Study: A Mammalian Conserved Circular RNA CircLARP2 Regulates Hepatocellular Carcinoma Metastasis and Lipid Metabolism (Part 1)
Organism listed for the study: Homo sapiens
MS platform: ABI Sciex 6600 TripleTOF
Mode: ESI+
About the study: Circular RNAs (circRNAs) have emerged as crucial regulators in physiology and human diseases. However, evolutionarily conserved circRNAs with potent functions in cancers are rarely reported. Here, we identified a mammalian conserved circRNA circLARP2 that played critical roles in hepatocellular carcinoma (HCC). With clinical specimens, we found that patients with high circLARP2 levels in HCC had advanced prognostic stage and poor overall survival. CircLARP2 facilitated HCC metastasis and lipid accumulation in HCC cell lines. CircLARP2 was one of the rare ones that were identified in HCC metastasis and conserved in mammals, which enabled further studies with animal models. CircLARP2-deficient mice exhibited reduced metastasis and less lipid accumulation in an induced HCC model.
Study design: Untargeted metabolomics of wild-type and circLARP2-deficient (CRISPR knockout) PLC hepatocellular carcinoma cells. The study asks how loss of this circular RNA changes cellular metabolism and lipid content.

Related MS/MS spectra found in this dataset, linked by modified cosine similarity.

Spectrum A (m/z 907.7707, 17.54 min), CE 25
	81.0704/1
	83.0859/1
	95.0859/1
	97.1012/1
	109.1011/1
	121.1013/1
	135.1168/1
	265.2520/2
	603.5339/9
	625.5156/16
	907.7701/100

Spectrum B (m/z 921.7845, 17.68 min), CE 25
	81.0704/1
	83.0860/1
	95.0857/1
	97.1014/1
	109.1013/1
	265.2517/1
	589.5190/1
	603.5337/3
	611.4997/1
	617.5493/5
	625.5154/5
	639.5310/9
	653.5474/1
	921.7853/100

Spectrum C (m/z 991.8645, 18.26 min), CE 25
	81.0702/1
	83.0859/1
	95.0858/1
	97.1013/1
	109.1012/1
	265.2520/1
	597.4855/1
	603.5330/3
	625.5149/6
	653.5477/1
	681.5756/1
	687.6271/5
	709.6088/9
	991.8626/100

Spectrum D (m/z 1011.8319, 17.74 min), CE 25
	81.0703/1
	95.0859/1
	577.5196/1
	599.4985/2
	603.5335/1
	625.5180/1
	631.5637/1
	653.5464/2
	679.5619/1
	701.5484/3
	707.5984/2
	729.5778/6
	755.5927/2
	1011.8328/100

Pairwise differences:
C - A: 84.0938 (+C6H12)
B - A: 14.0137 (+CH2)
D - B: 90.0474 (+C7H6)

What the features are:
A: Level 3: C57H104O6 | [M+Na]+ | TG 54:3 or isomer. Class: triacylglycerol.
C: Main product ions: 709.6088 C45H82NaO4+, 603.5330 C37H72NaO4+. Best ion formula, uncertain: C63H116NaO6+.
B: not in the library; C58H106O6 as [M+Na]+, related to A by +CH2. Probably one more CH2 (methylated form or homolog); the site is not known.
D: C65H112NaO6+; most likely C65H112O6 as [M+Na]+. No structure assigned. Likely class: Glycerolipids.
